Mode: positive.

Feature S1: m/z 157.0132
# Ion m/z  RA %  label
83.013  36  C4H3O2+
97.029  8
111.008  100  C5H3O3+
129.018  22  C5H5O4+
139.003  80
143.034  12
157.013  9  precursor
Result: Composition C6H5O5+; not identified further. Confidence 1.00. tR 7.4 min.

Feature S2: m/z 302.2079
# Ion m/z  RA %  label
72.082  62  C4H10N+
73.085  20
84.045  7  C4H6NO+
86.097  100  C5H12N+
87.100  32
150.019  11  C7H4NO3+
171.149  7  C9H19N2O+
172.153  10
185.165  12  C10H21N2O+
186.168  28
203.050  7
214.163  13
231.049  7
239.109  18
Result: Ion C14H28N3O4+, likely [M+H]+ of C14H27N3O4; structure open. Confidence 0.94. tR 7.5 min.

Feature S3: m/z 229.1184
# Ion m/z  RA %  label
72.081  100  C4H10N+
84.045  92  C4H6NO+
118.087  49  C5H12NO2+
138.091  11  C8H12NO+
155.118  8  C8H15N2O+
183.113  82  C9H15N2O2+
229.118  10  precursor
Result: Composition C10H17N2O4+; not identified further. Class: Carboxylic acids and derivatives. Confidence 1.00. tR 8.0 min.

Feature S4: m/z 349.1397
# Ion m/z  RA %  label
72.082  11  C4H10N+
157.076  6  C10H9N2+
175.087  25  C10H11N2O+
183.092  26  C12H11N2+
201.102  7  C12H13N2O+
229.097  100  C13H13N2O2+
239.082  29  C14H11N2O2+
257.092  22  C14H13N2O3+
260.079  11  C13H12N2O4+•
271.108  55  C15H15N2O3+
285.121  21  C13H19NO6+•
288.111  7
289.119  12  C15H17N2O4+
349.142  83  precursor
Result: Ion C17H21N2O6+, likely [M+H]+ of C17H20N2O6; structure open. Confidence 0.77. tR 7.6 min.

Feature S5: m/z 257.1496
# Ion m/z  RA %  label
70.066  4  C4H8N+
98.061  100  C5H8NO+
211.144  30  C11H19N2O2+
257.150  37  precursor
Result: Ion C12H21N2O4+, likely [M+H]+ of C12H20N2O4; structure open. Class: Carboxylic acids and derivatives. Confidence 0.89. tR 7.4 min.
Possible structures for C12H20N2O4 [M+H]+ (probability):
  CCC(C)C(NC(=O)C1CCC(=O)N1C)C(=O)O (33%)
  something else (67%)

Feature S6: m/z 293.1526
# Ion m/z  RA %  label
70.066  7  C4H8N+
74.061  100  C3H8NO+
84.045  7  C4H6NO+
85.040  7  C3H5N2O+
100.076  26  C5H10NO+
113.108  15  C6H13N2+
120.081  9  C8H10N+
130.086  14  C6H12NO2+
141.102  38  C7H13N2O+
169.134  20  C9H17N2O+
201.123  15  C9H17N2O3+
229.155  80  C11H21N2O3+
233.132  25  C10H21N2O2S+
293.152  24  precursor
Result: Ion C12H25N2O4S+, likely [M+H]+ of C12H24N2O4S; structure open. Class: Carboxylic acids and derivatives. Confidence 0.78. tR 7.8 min.

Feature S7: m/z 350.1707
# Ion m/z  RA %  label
70.066  7  C4H8N+
72.082  31  C4H10N+
88.040  18  C3H6NO2+
138.053  5
146.060  100  C9H8NO+
156.044  5  C10H6NO+
188.071  14  C11H10NO2+
215.082  4  C12H11N2O2+
216.066  31  C12H10NO3+
233.092  32  C12H13N2O3+
251.103  34  C12H15N2O4+
253.080  10
266.129  24  C16H16N3O+
306.106  5
Result: Ion C17H24N3O5+, likely [M+H]+ of C17H23N3O5; structure open. Confidence 0.90. tR 7.7 min.

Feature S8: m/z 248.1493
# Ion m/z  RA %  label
88.040  6  C3H6NO2+
102.055  100  C4H8NO2+
110.097  5  C7H12N+
138.091  17  C8H12NO+
152.107  5  C9H14NO+
170.118  43  C9H16NO2+
188.128  41  C9H18NO3+
212.128  8  C11H18NO3+
248.149  63  precursor
Result: Ion C11H22NO5+, likely [M+H]+ of C11H21NO5; structure open. Class: Carboxylic acids and derivatives. Confidence 0.96. tR 7.3 min.

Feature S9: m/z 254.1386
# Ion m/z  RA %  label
72.081  4  C4H10N+
108.045  3  C6H6NO+
120.081  2  C8H10N+
123.068  38  C7H9NO+•
124.076  22  C7H10NO+
126.055  7  C6H8NO2+
167.118  3
194.118  54  C11H16NO2+
213.123  7
222.112  11  C12H16NO3+
254.139  100  precursor
Result: Ion C13H20NO4+, likely [M+H]+ of C13H19NO4; structure open. Confidence 0.84. tR 7.9 min.

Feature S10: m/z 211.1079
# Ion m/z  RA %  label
70.066  25  C4H8N+
72.081  22  C4H10N+
84.045  18  C4H6NO+
84.081  7  C5H10N+
85.040  71  C3H5N2O+
86.097  41  C5H12N+
98.061  14  C5H8NO+
113.035  67  C4H5N2O2+
113.108  74  C6H13N2+
141.102  100  C7H13N2O+
169.097  74  C8H13N2O2+
183.113  11  C9H15N2O2+
183.149  8
211.108  35  precursor
Result: Composition C10H15N2O3+; not identified further. Class: Carboxylic acids and derivatives. Confidence 0.99. tR 7.7 min.

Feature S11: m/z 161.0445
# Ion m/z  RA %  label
87.008  7  C3H3O3+
101.024  64  C4H5O3+
119.034  100  C4H7O4+
129.018  24  C5H5O4+
143.034  36  C6H7O4+
Result: Composition C6H9O5+; not identified further. Confidence 1.00. tR 7.3 min.

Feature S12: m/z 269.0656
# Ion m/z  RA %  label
127.039  100  C6H7O3+
153.055  19  C8H9O3+
251.055  27  C12H11O6+
Result: Composition C12H13O7+; not identified further. Confidence 0.96. tR 7.3 min.

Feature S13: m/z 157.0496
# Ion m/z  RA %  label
83.013  44  C4H3O2+
97.029  10  C5H5O2+
111.008  100  C5H3O3+
129.018  32  C5H5O4+
139.003  86
143.034  16  C6H7O4+
Result: Composition C7H9O4+; not identified further. Confidence 0.99. tR 7.4 min.
Possible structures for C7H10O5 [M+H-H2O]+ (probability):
  dimethyl 3-oxopentanedioate, COC(=O)CC(=O)CC(=O)OC (20%)
  something else (80%)

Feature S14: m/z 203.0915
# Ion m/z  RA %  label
73.065  70  C4H9O+
83.013  10  C4H3O2+
85.029  100  C4H5O2+
86.097  9
103.039  8  C4H7O3+
115.039  28  C5H7O3+
131.034  12  C5H7O4+
185.081  7  C9H13O4+
203.092  16  precursor
Result: Best ion formula, uncertain: C9H15O5+. Confidence 0.81. tR 7.7 min.

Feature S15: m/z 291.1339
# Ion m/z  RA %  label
70.066  5  C4H8N+
98.060  100  C5H8NO+
120.081  5  C8H10N+
144.065  4  C6H10NO3+
245.128  20  C14H17N2O2+
291.134  28  precursor
Result: Ion C15H19N2O4+, likely [M+H]+ of C15H18N2O4; structure open. Confidence 0.93. tR 7.8 min.
Possible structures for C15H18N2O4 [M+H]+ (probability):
  O=C1CCN(CC(=O)NC(Cc2ccccc2)C(=O)O)C1 (15%)
  CN1C(=O)CCC1C(=O)NC(Cc1ccccc1)C(=O)O (9%)
  something else (76%)

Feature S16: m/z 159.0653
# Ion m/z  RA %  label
71.050  15  C4H7O+
75.045  25  C3H7O2+
95.013  63  C5H3O2+
99.045  100  C5H7O2+
127.039  32  C6H7O3+
159.065  21  precursor
Result: Composition C7H11O4+; not identified further. Confidence 1.00. tR 8.0 min.

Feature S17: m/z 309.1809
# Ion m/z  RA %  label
86.097  100  C5H12N+
119.049  6  C8H7O+
120.081  7  C8H10N+
136.076  41  C8H10NO+
137.060  16  C8H9O2+
147.044  5  C9H7O2+
179.070  31  C10H11O3+
196.097  63  C10H14NO3+
309.181  6  precursor
Result: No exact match. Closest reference: Ile-Tyr, CCC(C)C(N)C(=O)NC(Cc1ccc(O)cc1)C(=O)O ([M+H]+ 295.1652), shifted by +14.0157 (+CH2). So [M+H]+ of C16H24N2O4. Reads as one more CH2 (methylated form or homolog). The scaffold is a hypothesis. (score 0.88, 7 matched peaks). tR 8.0 min.

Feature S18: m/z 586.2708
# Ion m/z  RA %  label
70.066  100  C4H8N+
84.045  10  C4H6NO+
86.097  7  C5H12N+
102.055  13  C4H8NO2+
127.087  4  C6H11N2O+
155.082  7  C7H11N2O2+
197.128  5  C10H17N2O2+
243.135  4  C11H19N2O4+
269.113  28  C12H17N2O5+
284.124  17  C12H18N3O5+
326.135  15  C14H20N3O6+
455.178  5  C19H27N4O9+
586.267  7  precursor
Result: Ion C25H40N5O11+, likely [M+H]+ of C25H39N5O11; structure open. Class: Carboxylic acids and derivatives. Confidence 0.97. tR 8.2 min.

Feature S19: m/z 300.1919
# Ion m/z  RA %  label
70.066  39  C4H8N+
84.081  78  C5H10N+
126.092  100  C7H12NO+
130.086  67  C6H12NO2+
143.118  10  C7H15N2O+
201.124  9  C9H17N2O3+
229.155  5  C11H21N2O3+
300.192  45  precursor
Result: Ion C14H26N3O4+, likely [M+H]+ of C14H25N3O4; structure open. Class: Carboxylic acids and derivatives. Confidence 0.97. tR 7.3 min.

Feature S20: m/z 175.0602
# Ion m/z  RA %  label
73.029  10  C3H5O2+
73.065  18  C4H9O+
85.029  50  C4H5O2+
87.008  12  C3H3O3+
87.045  26  C4H7O2+
91.055  20
97.029  100  C5H5O2+
103.039  11  C4H7O3+
111.008  56  C5H3O3+
115.039  53  C5H7O3+
129.018  92  C5H5O4+
139.003  72
157.013  18
175.061  41  precursor
Result: Composition C7H11O5+; not identified further. Confidence 0.99. tR 7.5 min.

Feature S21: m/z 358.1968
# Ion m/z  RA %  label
70.066  52  C4H8N+
72.081  15  C4H10N+
84.045  16  C4H6NO+
86.097  20  C5H12N+
98.060  16  C5H8NO+
116.071  100  C5H10NO2+
138.091  17  C8H12NO+
142.123  9  C8H16NO+
170.118  30  C9H16NO2+
183.113  26  C9H15N2O2+
197.129  38  C10H17N2O2+
215.139  73  C10H19N2O3+
225.123  25  C11H17N2O3+
243.134  24  C11H19N2O4+
Result: Ion C16H28N3O6+, likely [M+H]+ of C16H27N3O6; structure open. Class: Carboxylic acids and derivatives. Confidence 0.95. tR 7.5 min.

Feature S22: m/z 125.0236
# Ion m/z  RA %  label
79.018  100  C5H3O+
97.029  58  C5H5O2+
125.023  58  precursor
Result: Best ion formula, uncertain: C6H5O3+. Confidence 0.79. tR 7.6 min.

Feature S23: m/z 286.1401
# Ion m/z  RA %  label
70.066  70  C4H8N+
72.081  51  C4H10N+
84.045  100  C4H6NO+
85.065  17  C5H9O+
86.097  15  C5H12N+
112.087  18  C5H10N3+
116.071  42  C5H10NO2+
118.087  14  C5H12NO2+
127.076  14  C7H11O2+
139.087  15  C7H11N2O+
155.082  33  C7H11N2O2+
158.081  60  C7H12NO3+
241.155  19
269.114  13  C12H17N2O5+
Result: Ion C12H20N3O5+, likely [M+H]+ of C12H19N3O5; structure open. Confidence 0.84. tR 8.0 min.

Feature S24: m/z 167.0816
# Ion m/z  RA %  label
70.066  93  C4H8N+
81.071  39  C6H9+
85.040  100  C3H5N2O+
95.050  15  C6H7O+
95.086  15  C7H11+
97.029  20  C5H5O2+
98.061  43  C5H8NO+
109.029  14  C6H5O2+
109.065  47  C7H9O+
111.045  35  C6H7O2+
113.035  60  C4H5N2O2+
123.044  13  C7H7O2+
123.081  35
141.102  20
Result: Composition C8H11N2O2+; not identified further. Confidence 0.98. tR 7.7 min.

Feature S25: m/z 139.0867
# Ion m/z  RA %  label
72.081  93  C4H10N+
79.055  12  C6H7+
81.034  38  C5H5O+
81.071  21  C6H9+
87.045  11
95.050  26  C6H7O+
95.086  31
100.076  100  C5H10NO+
109.029  15
113.060  15
123.044  40
123.081  18
124.040  12
129.996  52
Result: Ion C7H11N2O+, likely [M+H]+ of C7H10N2O; structure open. Confidence 0.93. tR 7.8 min.

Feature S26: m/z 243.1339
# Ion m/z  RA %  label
84.045  73  C4H6NO+
86.097  100  C5H12N+
98.061  23  C5H8NO+
102.092  23
121.065  28
123.092  7
123.117  6
129.066  6  C5H9N2O2+
132.102  51  C6H14NO2+
141.066  6
169.097  9
197.129  46  C10H17N2O2+
243.133  16  precursor
Result: Level 3: related to the [M+H]+ ion of Pyroglutamylvaline, CC(C)C(NC(=O)C1CCC(=O)N1)C(=O)O, with +CH2 (+14.0157 Da). Ion C11H19N2O4+, neutral C11H18N2O4. Treat the relationship as a lead only. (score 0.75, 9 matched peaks) Co-elutes with S21, which gives this ion as a fragment: possibly formed in the source. tR 7.5 min.

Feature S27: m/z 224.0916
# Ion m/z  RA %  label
98.060  17  C5H8NO+
140.071  9  C7H10NO2+
165.055  81  C9H9O3+
179.034  17  C9H7O4+
182.081  10  C9H12NO3+
207.065  100  C11H11O4+
224.091  42  precursor
Result: Ion C11H14NO4+, likely [M+H]+ of C11H13NO4; structure open. Confidence 0.76. tR 8.1 min.

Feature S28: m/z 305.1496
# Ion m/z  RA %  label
70.066  4  C4H8N+
98.061  100  C5H8NO+
120.081  6  C8H10N+
241.087  6  C15H13O3+
245.128  36  C14H17N2O2+
305.150  35  precursor
Result: Composition C16H21N2O4+; not identified further. Class: Carboxylic acids and derivatives. Confidence 1.00. tR 8.2 min.
Possible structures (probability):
  CNC(CCC(=O)O)C(=O)NC(Cc1ccccc1)C(=O)OC as [M+H-H2O]+ (9%)
  COC(=O)C(Cc1ccccc1)NC(=O)C1CCCN1C=O as [M+H]+ (9%)
  COC(=O)C(Cc1ccccc1)NC(=O)C1CCC(=O)N1C as [M+H]+ (in silico) (6%)
  something else (76%)

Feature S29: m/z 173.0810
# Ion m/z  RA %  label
73.029  25  C3H5O2+
73.065  45  C4H9O+
101.024  100  C4H5O3+
119.034  4  C4H7O4+
173.081  17  precursor
Result: Composition C8H13O4+; not identified further. Confidence 1.00. tR 8.0 min.
Possible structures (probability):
  1,6-dioxecane-2,5-dione, O=C1CCC(=O)OCCCCO1 as [M+H]+ (8%)
  4-(4-hydroxybutoxy)-4-oxobutanoic acid, O=C(O)CCC(=O)OCCCCO as [M+H-H2O]+ (5%)
  something else (87%)

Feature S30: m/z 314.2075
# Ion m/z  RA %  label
70.066  100  C4H8N+
72.081  25  C4H10N+
116.071  11  C5H10NO2+
169.134  29  C9H17N2O+
197.129  18  C10H17N2O2+
215.139  60  C10H19N2O3+
314.207  11  precursor
Result: Ion C15H28N3O4+, likely [M+H]+ of C15H27N3O4; structure open. Class: Carboxylic acids and derivatives. Confidence 0.99. tR 7.4 min.
Possible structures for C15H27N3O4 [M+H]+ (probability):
  Val-Pro-Val, CC(C)C(N)C(=O)N1CCCC1C(=O)NC(C(=O)O)C(C)C (22%)
  Pro-Val-Val, CC(C)C(NC(=O)C(NC(=O)C1CCCN1)C(C)C)C(=O)O (8%)
  Val-Val-Pro, CC(C)C(N)C(=O)NC(C(=O)N1CCCC1C(=O)O)C(C)C (6%)
  something else (64%)

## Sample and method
Source given for the study: Streptomyces
MS platform: Q Exactive
Sample: extract: methanol; genotype: wild type
Title: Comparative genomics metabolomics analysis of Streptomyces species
